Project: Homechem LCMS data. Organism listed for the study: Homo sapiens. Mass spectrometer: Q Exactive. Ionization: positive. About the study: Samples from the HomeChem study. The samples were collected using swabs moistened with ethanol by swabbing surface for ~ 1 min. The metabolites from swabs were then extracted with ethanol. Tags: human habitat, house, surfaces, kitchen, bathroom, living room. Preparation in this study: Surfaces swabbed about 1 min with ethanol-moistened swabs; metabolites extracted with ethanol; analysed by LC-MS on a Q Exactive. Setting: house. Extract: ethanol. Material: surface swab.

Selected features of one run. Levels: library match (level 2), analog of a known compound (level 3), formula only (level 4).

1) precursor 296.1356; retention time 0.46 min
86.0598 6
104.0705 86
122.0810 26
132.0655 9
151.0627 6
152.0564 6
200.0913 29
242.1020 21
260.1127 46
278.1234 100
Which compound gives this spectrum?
Ion C11H22NO8+, likely [M+H]+ of C11H21NO8; structure open. Class: Organooxygen compounds.
Peak assignments: 278.1234: C11H20NO7+ (loss of H2O) | 260.1127: C11H18NO6+ (loss of 2 H2O) | 242.1020: C11H16NO5+ (loss of 3 H2O) | 200.0913: C9H14NO4+ (loss of C2H8O4) | 132.0655: C5H10NO3+ | 122.0810: C4H12NO3+ | 104.0705: C4H10NO2+ | 86.0598: C4H8NO+

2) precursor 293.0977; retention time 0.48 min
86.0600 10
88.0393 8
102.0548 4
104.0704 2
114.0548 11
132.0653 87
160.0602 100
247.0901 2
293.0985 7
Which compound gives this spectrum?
C10H16N2O8, seen as [M+H]+. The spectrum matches EDTA, O=C(O)CN(CCN(CC(=O)O)CC(=O)O)CC(=O)O (MSI level 2). Belongs to Organic acids and derivatives / Carboxylic acids and derivatives.
Peak assignments: 293.0985: C10H17N2O8+ precursor | 160.0602: C6H10NO4+ (piece *CCN(CC(=O)O)CC(=O)O) | 132.0653: C5H10NO3+ | 114.0548: C5H8NO2+ | 104.0704: C4H10NO2+ | 102.0548: C4H8NO2+ | 88.0393: C3H6NO2+ | 86.0600: C4H8NO+

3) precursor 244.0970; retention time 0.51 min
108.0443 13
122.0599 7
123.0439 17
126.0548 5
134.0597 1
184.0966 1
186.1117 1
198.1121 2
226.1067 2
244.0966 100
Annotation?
Ion C14H14NO3+, likely [M+H]+ of C14H13NO3; structure open.
Peak assignments: 244.0966: C14H14NO3+ precursor | 134.0597: C8H8NO+ | 126.0548: C6H8NO2+ | 123.0439: C7H7O2+ | 122.0599: C7H8NO+ | 108.0443: C6H6NO+

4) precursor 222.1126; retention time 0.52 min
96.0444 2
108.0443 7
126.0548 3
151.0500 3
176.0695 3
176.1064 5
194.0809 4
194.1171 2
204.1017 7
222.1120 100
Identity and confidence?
Ion C12H16NO3+, likely [M+H]+ of C12H15NO3; structure open.
Peak assignments: 222.1120: C12H16NO3+ precursor | 204.1017: C12H14NO2+ (loss of H2O) | 194.1171: C11H16NO2+ (loss of CO) | 194.0809: C10H12NO3+ (loss of C2H4) | 176.1064: C11H14NO+ (loss of CH2O2) | 176.0695: C10H10NO2+ (loss of C2H6O) | 126.0548: C6H8NO2+ (loss of C6H8O) | 108.0443: C6H6NO+ | 96.0444: C5H6NO+

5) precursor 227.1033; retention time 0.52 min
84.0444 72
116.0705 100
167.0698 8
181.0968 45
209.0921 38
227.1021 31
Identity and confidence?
[M+H]+ of C10H14N2O4. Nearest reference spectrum PyroGlu-Pro, O=C1CCC(C(=O)N2CCCC2C(=O)O)N1; the fit is partial, so an isomer is as likely. Class: Carboxylic acids and derivatives.
Peak assignments: 227.1021: C10H15N2O4+ precursor | 209.0921: C10H13N2O3+ (loss of H2O) | 181.0968: C9H13N2O2+ (loss of CH2O2) | 167.0698: C9H11O3+ (loss of CH4N2O) | 116.0705: C5H10NO2+ | 84.0444: C4H6NO+

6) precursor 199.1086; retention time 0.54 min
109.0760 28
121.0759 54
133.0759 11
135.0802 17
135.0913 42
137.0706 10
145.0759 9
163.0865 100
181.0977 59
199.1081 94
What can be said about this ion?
Ion C9H15N2O3+, likely [M+H]+ of C9H14N2O3; structure open. Class: Diazines.
Peak assignments: 199.1081: C9H15N2O3+ precursor | 181.0977: C9H13N2O2+ (loss of H2O) | 163.0865: C9H11N2O+ (loss of 2 H2O) | 145.0759: C9H9N2+ (loss of 3 H2O) | 137.0706: C7H9N2O+ (loss of C2H6O2) | 133.0759: C8H9N2+ (loss of CH6O3) | 121.0759: C7H9N2+ (loss of C2H6O3) | 109.0760: C6H9N2+ (loss of C3H6O3)
Possible structures for C9H14N2O3 [M+H]+ (probability): 2-Methyl-3-(2',3',4'-trihydroxybutyl)pyrazine, Cc1nccnc1CC(O)C(O)CO: 26% | 4-(6-methylpyrazin-2-yl)butane-1,2,3-triol, Cc1cncc(CC(O)C(O)CO)n1: 22% | not listed: 52%

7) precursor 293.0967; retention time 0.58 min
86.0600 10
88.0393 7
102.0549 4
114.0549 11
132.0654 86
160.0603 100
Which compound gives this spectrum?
C10H16N2O8, seen as [M+H]+. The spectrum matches EDTA, O=C(O)CN(CCN(CC(=O)O)CC(=O)O)CC(=O)O (MSI level 2). Belongs to Organic acids and derivatives / Carboxylic acids and derivatives.
Peak assignments: 160.0603: C6H10NO4+ (piece *CCN(CC(=O)O)CC(=O)O) | 132.0654: C5H10NO3+ | 114.0549: C5H8NO2+ | 102.0549: C4H8NO2+ | 88.0393: C3H6NO2+ | 86.0600: C4H8NO+

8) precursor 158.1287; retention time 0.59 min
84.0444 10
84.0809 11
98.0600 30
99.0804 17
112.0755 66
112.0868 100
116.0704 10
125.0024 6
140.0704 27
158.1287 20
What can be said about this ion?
Composition C7H16N3O+; not identified further.
Peak assignments: 158.1287: C7H16N3O+ precursor | 112.0868: C5H10N3+ (loss of C2H6O) | 112.0755: C6H10NO+ (loss of CH6N2) | 99.0804: C6H11O+ (loss of CH5N3) | 98.0600: C5H8NO+ (loss of C2H8N2) | 84.0809: C5H10N+ (loss of C2H6N2O) | 84.0444: C4H6NO+ (loss of C3H10N2)

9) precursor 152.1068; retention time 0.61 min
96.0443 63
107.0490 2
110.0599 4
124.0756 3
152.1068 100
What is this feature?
Composition C9H14NO+; not identified further.
Peak assignments: 152.1068: C9H14NO+ precursor | 124.0756: C7H10NO+ (loss of C2H4) | 110.0599: C6H8NO+ (loss of C3H6) | 96.0443: C5H6NO+ (loss of C4H8)

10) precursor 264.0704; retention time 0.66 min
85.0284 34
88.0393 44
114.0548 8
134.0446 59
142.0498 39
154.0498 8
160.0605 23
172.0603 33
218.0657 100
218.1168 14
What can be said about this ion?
Composition C9H14NO8+; not identified further. Class: Carboxylic acids and derivatives.
Peak assignments: 218.0657: C8H12NO6+ (loss of CH2O2) | 172.0603: C7H10NO4+ (loss of C2H4O4) | 160.0605: C6H10NO4+ | 154.0498: C7H8NO3+ | 142.0498: C6H8NO3+ | 134.0446: C4H8NO4+ | 114.0548: C5H8NO2+ | 88.0393: C3H6NO2+ | 85.0284: C4H5O2+

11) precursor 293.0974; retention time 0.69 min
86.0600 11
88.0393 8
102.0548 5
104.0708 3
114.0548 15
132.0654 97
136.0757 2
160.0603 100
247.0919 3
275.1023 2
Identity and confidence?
C10H16N2O8, seen as [M+H]+. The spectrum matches EDTA, C(CN(CC(=O)O)CC(=O)O)N(CC(=O)O)CC(=O)O (MSI level 2). Belongs to Organic acids and derivatives > Carboxylic acids and derivatives.
Peak assignments: 247.0919: C9H15N2O6+ (loss of CH2O2) | 160.0603: C6H10NO4+ (piece *CCN(CC(=O)O)CC(=O)O) | 132.0654: C5H10NO3+ | 114.0548: C5H8NO2+ | 104.0708: C4H10NO2+ | 102.0548: C4H8NO2+ | 88.0393: C3H6NO2+ | 86.0600: C4H8NO+

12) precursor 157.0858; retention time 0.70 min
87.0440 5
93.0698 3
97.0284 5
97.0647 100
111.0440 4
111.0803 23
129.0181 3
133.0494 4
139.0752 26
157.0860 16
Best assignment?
Composition C8H13O3+; not identified further.
Peak assignments: 157.0860: C8H13O3+ precursor | 139.0752: C8H11O2+ (loss of H2O) | 111.0803: C7H11O+ (loss of CH2O2) | 111.0440: C6H7O2+ (loss of C2H6O) | 97.0647: C6H9O+ (loss of C2H4O2) | 97.0284: C5H5O2+ (loss of C3H8O) | 87.0440: C4H7O2+ (loss of C4H6O)

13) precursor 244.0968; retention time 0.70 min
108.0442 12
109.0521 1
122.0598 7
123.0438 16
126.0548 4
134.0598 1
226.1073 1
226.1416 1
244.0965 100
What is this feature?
Ion C14H14NO3+, likely [M+H]+ of C14H13NO3; structure open.
Peak assignments: 244.0965: C14H14NO3+ precursor | 134.0598: C8H8NO+ | 126.0548: C6H8NO2+ | 123.0438: C7H7O2+ | 122.0598: C7H8NO+ | 108.0442: C6H6NO+

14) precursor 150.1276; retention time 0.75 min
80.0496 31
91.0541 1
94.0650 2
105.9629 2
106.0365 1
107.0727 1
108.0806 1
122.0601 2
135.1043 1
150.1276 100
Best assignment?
Composition C10H16N+; not identified further. Class: Pyridines and derivatives.
Peak assignments: 150.1276: C10H16N+ precursor | 94.0650: C6H8N+ (loss of C4H8) | 80.0496: C5H6N+ (loss of C5H10)

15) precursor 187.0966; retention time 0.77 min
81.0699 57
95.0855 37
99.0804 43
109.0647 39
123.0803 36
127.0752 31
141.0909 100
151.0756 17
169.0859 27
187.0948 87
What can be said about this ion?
Ion C9H15O4+, likely [M+H]+ of C9H14O4; structure open.
Peak assignments: 187.0948: C9H15O4+ precursor | 169.0859: C9H13O3+ (loss of H2O) | 151.0756: C9H11O2+ (loss of 2 H2O) | 141.0909: C8H13O2+ (loss of CH2O2) | 127.0752: C7H11O2+ (loss of C2H4O2) | 123.0803: C8H11O+ (loss of CH2O2 + H2O) | 109.0647: C7H9O+ (loss of C2H6O3) | 99.0804: C6H11O+ (loss of C3H4O3) | 95.0855: C7H11+ (loss of C2H4O4) | 81.0699: C6H9+

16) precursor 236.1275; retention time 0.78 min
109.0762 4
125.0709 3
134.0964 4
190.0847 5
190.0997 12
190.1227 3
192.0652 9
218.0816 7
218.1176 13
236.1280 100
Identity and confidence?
Composition C13H18NO3+; not identified further.
Peak assignments: 236.1280: C13H18NO3+ precursor | 218.1176: C13H16NO2+ (loss of H2O) | 192.0652: C10H10NO3+ (loss of C3H8) | 190.1227: C12H16NO+ (loss of CH2O2) | 134.0964: C9H12N+

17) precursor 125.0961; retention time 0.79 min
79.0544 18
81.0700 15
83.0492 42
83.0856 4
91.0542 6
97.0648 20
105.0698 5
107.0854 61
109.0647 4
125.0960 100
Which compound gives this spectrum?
Composition C8H13O+; not identified further. Class: Organooxygen compounds.
Peak assignments: 109.0647: C7H9O+ (loss of CH4) | 107.0854: C8H11+ (loss of H2O) | 97.0648: C6H9O+ (loss of C2H4) | 91.0542: C7H7+ (loss of CH6O) | 83.0856: C6H11+ (loss of C2H2O) | 83.0492: C5H7O+ (loss of C3H6) | 81.0700: C6H9+ (loss of C2H4O) | 79.0544: C6H7+ (loss of C2H6O)

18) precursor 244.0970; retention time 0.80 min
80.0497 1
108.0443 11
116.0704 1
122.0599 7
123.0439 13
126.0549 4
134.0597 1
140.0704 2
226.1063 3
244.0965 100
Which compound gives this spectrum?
Ion C14H14NO3+, likely [M+H]+ of C14H13NO3; structure open.
Peak assignments: 244.0965: C14H14NO3+ precursor | 140.0704: C7H10NO2+ | 134.0597: C8H8NO+ | 126.0549: C6H8NO2+ | 123.0439: C7H7O2+ | 122.0599: C7H8NO+ | 108.0443: C6H6NO+ | 80.0497: C5H6N+

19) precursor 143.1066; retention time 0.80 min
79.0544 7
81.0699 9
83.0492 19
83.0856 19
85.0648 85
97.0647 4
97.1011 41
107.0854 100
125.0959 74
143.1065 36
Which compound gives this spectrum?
Ion C8H15O2+, likely [M+H]+ of C8H14O2; structure open.
Peak assignments: 143.1065: C8H15O2+ precursor | 107.0854: C8H11+ (loss of 2 H2O) | 97.1011: C7H13+ (loss of CH2O2) | 85.0648: C5H9O+ (loss of C3H6O) | 83.0856: C6H11+ (loss of C2H4O2) | 83.0492: C5H7O+ (loss of C3H8O) | 81.0699: C6H9+ (loss of C2H6O2) | 79.0544: C6H7+ (loss of C2H8O2)

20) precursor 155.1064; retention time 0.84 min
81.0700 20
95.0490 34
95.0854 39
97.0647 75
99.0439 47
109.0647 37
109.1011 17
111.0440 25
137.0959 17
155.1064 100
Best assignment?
Ion C9H15O2+, likely [M+H]+ of C9H14O2; structure open.
Peak assignments: 155.1064: C9H15O2+ precursor | 137.0959: C9H13O+ (loss of H2O) | 111.0440: C6H7O2+ (loss of C3H8) | 109.1011: C8H13+ (loss of CH2O2) | 109.0647: C7H9O+ (loss of C2H6O) | 99.0439: C5H7O2+ (loss of C4H8) | 97.0647: C6H9O+ (loss of C3H6O) | 95.0854: C7H11+ (loss of C2H4O2) | 95.0490: C6H7O+ (loss of C3H8O) | 81.0700: C6H9+ (loss of C3H6O2)

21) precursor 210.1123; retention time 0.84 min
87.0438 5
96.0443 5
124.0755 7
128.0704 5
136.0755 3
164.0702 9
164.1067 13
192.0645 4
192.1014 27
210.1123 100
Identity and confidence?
Composition C11H16NO3+; not identified further.
Peak assignments: 210.1123: C11H16NO3+ precursor | 192.1014: C11H14NO2+ (loss of H2O) | 164.1067: C10H14NO+ (loss of CH2O2) | 164.0702: C9H10NO2+ (loss of C2H6O) | 136.0755: C8H10NO+ (loss of C3H6O2) | 128.0704: C6H10NO2+ (loss of C5H6O) | 124.0755: C7H10NO+ (loss of C4H6O2) | 96.0443: C5H6NO+ | 87.0438: C4H7O2+

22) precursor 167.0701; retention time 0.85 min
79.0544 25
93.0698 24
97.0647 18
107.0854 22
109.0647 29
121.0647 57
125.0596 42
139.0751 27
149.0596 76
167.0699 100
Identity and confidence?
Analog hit: 3,4-dihydroxyphenylglycol | OCC(O)c1ccc(O)c(O)c1 | [M+H-H2O]+ | delta +14.0157 | +CH2. That gives C9H11O3+. The link is tentative.
Peak assignments: 167.0699: C9H11O3+ precursor | 149.0596: C9H9O2+ (loss of H2O) | 139.0751: C8H11O2+ (loss of CO) | 125.0596: C7H9O2+ (loss of C2H2O) | 121.0647: C8H9O+ (loss of CH2O2) | 109.0647: C7H9O+ (loss of C2H2O2) | 97.0647: C6H9O+ (loss of C3H2O2) | 93.0698: C7H9+ (loss of C2H2O3) | 79.0544: C6H7+ (loss of C3H4O3)

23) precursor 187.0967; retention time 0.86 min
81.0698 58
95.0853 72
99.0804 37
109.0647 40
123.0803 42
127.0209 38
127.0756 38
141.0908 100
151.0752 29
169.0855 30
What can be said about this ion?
Ion C9H15O4+, likely [M+H]+ of C9H14O4; structure open.
Peak assignments: 169.0855: C9H13O3+ (loss of H2O) | 151.0752: C9H11O2+ (loss of 2 H2O) | 141.0908: C8H13O2+ (loss of CH2O2) | 127.0756: C7H11O2+ (loss of C2H4O2) | 123.0803: C8H11O+ (loss of CH2O2 + H2O) | 109.0647: C7H9O+ (loss of C2H6O3) | 99.0804: C6H11O+ (loss of C3H4O3) | 95.0853: C7H11+ (loss of C2H4O4) | 81.0698: C6H9+

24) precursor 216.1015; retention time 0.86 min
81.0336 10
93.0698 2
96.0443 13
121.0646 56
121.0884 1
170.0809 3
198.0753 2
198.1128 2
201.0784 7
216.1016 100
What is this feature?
Composition C13H14NO2+; not identified further.
Peak assignments: 216.1016: C13H14NO2+ precursor | 201.0784: C12H11NO2+• | 121.0646: C8H9O+ (loss of C5H5NO) | 96.0443: C5H6NO+ | 93.0698: C7H9+ | 81.0336: C5H5O+

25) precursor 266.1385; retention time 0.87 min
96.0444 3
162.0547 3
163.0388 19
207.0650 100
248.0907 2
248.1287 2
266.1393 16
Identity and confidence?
Composition C14H20NO4+; not identified further.
Peak assignments: 266.1393: C14H20NO4+ precursor | 207.0650: C11H11O4+ (loss of C3H9N) | 163.0388: C9H7O3+

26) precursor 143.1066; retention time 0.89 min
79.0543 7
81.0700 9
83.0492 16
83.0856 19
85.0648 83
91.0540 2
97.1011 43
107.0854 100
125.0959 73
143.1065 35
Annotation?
Ion C8H15O2+, likely [M+H]+ of C8H14O2; structure open.
Peak assignments: 143.1065: C8H15O2+ precursor | 107.0854: C8H11+ (loss of 2 H2O) | 97.1011: C7H13+ (loss of CH2O2) | 85.0648: C5H9O+ (loss of C3H6O) | 83.0856: C6H11+ (loss of C2H4O2) | 83.0492: C5H7O+ (loss of C3H8O) | 81.0700: C6H9+ (loss of C2H6O2) | 79.0543: C6H7+ (loss of C2H8O2)

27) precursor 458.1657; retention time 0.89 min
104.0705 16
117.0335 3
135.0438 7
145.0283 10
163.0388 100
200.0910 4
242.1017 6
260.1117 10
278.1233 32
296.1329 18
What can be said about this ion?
Composition C20H28NO11+; not identified further.
Peak assignments: 296.1329: C11H22NO8+ | 278.1233: C11H20NO7+ | 260.1117: C11H18NO6+ | 242.1017: C11H16NO5+ | 163.0388: C9H7O3+ | 145.0283: C9H5O2+ | 135.0438: C8H7O2+ | 104.0705: C4H10NO2+

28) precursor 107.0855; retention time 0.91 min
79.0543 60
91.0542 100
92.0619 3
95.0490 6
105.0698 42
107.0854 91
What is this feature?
Composition C8H11+; not identified further.
Peak assignments: 107.0854: C8H11+ precursor | 91.0542: C7H7+ (loss of CH4) | 79.0543: C6H7+ (loss of C2H4)
Possible structures for C8H12O [M+H-H2O]+ (probability): 2,5-dimethylcyclohexa-2,4-dien-1-ol, CC1=CC=C(C)C(O)C1: 7% | 1,5-dimethylcyclohexa-2,4-dien-1-ol, CC1=CC=CC(C)(O)C1: 6% | 1,4-dimethylcyclohexa-2,4-dien-1-ol, CC1=CCC(C)(O)C=C1: 5% | not listed: 82%

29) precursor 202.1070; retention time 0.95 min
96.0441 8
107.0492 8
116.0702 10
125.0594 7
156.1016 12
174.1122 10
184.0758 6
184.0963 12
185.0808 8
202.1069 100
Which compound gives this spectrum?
Level 4: C9H16NO4+.
Peak assignments: 202.1069: C9H16NO4+ precursor | 185.0808: C9H13O4+ (loss of NH3) | 184.0963: C9H14NO3+ (loss of H2O) | 174.1122: C8H16NO3+ (loss of CO) | 156.1016: C8H14NO2+ (loss of CH2O2) | 125.0594: C7H9O2+ (loss of C2H7NO2) | 116.0702: C5H10NO2+ (loss of C4H6O2) | 107.0492: C7H7O+ (loss of C2H9NO3) | 96.0441: C5H6NO+

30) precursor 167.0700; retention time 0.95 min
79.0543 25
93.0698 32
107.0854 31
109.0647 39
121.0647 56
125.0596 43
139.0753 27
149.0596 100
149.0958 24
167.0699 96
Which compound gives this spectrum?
Composition C9H11O3+; not identified further.
Peak assignments: 167.0699: C9H11O3+ precursor | 149.0596: C9H9O2+ (loss of H2O) | 139.0753: C8H11O2+ (loss of CO) | 125.0596: C7H9O2+ (loss of C2H2O) | 121.0647: C8H9O+ (loss of CH2O2) | 109.0647: C7H9O+ (loss of C2H2O2) | 93.0698: C7H9+ (loss of C2H2O3) | 79.0543: C6H7+ (loss of C3H4O3)

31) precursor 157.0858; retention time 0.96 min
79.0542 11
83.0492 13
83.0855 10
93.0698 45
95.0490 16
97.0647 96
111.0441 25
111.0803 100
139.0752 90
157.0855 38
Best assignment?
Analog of Terrein (CC=CC1=CC(=O)C(O)C1O); mass difference +2.0157, +H2. Formula C8H12O3, [M+H]+. Likely change: two more hydrogens (a reduced form). Treat the relationship as a lead only.
Peak assignments: 157.0855: C8H13O3+ precursor | 139.0752: C8H11O2+ (loss of H2O) | 111.0803: C7H11O+ (loss of CH2O2) | 111.0441: C6H7O2+ (loss of C2H6O) | 97.0647: C6H9O+ (loss of C2H4O2) | 95.0490: C6H7O+ (loss of C2H6O2) | 93.0698: C7H9+ (loss of CH2O2 + H2O) | 83.0855: C6H11+ (loss of C2H2O3) | 79.0542: C6H7+ (loss of C2H6O3)

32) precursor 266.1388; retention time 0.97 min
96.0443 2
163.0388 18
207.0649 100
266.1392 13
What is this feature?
Composition C14H20NO4+; not identified further.
Peak assignments: 266.1392: C14H20NO4+ precursor | 207.0649: C11H11O4+ (loss of C3H9N) | 163.0388: C9H7O3+

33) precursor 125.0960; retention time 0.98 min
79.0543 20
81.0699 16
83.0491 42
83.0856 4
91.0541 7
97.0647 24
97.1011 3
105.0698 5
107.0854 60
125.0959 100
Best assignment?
Composition C8H13O+; not identified further. Class: Organooxygen compounds.
Peak assignments: 107.0854: C8H11+ (loss of H2O) | 97.1011: C7H13+ (loss of CO) | 97.0647: C6H9O+ (loss of C2H4) | 91.0541: C7H7+ (loss of CH6O) | 83.0856: C6H11+ (loss of C2H2O) | 83.0491: C5H7O+ (loss of C3H6) | 81.0699: C6H9+ (loss of C2H4O) | 79.0543: C6H7+ (loss of C2H6O)

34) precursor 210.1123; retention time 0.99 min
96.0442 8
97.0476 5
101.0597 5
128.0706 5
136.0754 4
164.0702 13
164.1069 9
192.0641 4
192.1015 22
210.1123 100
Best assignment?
Ion C11H16NO3+, likely [M+H]+ of C11H15NO3; structure open.
Peak assignments: 210.1123: C11H16NO3+ precursor | 192.1015: C11H14NO2+ (loss of H2O) | 164.1069: C10H14NO+ (loss of CH2O2) | 164.0702: C9H10NO2+ (loss of C2H6O) | 136.0754: C8H10NO+ (loss of C3H6O2) | 128.0706: C6H10NO2+ (loss of C5H6O) | 101.0597: C5H9O2+ | 96.0442: C5H6NO+

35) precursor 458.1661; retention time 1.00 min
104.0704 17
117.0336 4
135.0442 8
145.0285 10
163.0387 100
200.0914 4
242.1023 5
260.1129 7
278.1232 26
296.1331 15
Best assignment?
Ion C20H28NO11+, likely [M+H]+ of C20H27NO11; structure open.
Peak assignments: 296.1331: C11H22NO8+ | 278.1232: C11H20NO7+ | 260.1129: C11H18NO6+ | 242.1023: C11H16NO5+ | 163.0387: C9H7O3+ | 145.0285: C9H5O2+ | 135.0442: C8H7O2+ | 104.0704: C4H10NO2+

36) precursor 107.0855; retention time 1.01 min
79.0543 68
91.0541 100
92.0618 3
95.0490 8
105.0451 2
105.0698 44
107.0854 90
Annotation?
Composition C8H11+; not identified further.
Peak assignments: 107.0854: C8H11+ precursor | 91.0541: C7H7+ (loss of CH4) | 79.0543: C6H7+ (loss of C2H4)

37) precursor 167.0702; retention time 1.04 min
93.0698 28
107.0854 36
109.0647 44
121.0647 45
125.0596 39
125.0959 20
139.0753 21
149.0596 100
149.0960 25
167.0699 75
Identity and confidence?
Ion C9H11O3+, likely [M+H]+ of C9H10O3; structure open.
Peak assignments: 167.0699: C9H11O3+ precursor | 149.0596: C9H9O2+ (loss of H2O) | 139.0753: C8H11O2+ (loss of CO) | 125.0596: C7H9O2+ (loss of C2H2O) | 121.0647: C8H9O+ (loss of CH2O2) | 109.0647: C7H9O+ (loss of C2H2O2) | 93.0698: C7H9+ (loss of C2H2O3)

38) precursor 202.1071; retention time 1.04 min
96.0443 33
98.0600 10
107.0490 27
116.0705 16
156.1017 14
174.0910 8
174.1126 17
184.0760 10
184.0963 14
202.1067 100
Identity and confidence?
Level 4: C9H16NO4+.
Peak assignments: 202.1067: C9H16NO4+ precursor | 184.0963: C9H14NO3+ (loss of H2O) | 174.1126: C8H16NO3+ (loss of CO) | 156.1017: C8H14NO2+ (loss of CH2O2) | 116.0705: C5H10NO2+ (loss of C4H6O2) | 107.0490: C7H7O+ (loss of C2H9NO3) | 98.0600: C5H8NO+ | 96.0443: C5H6NO+
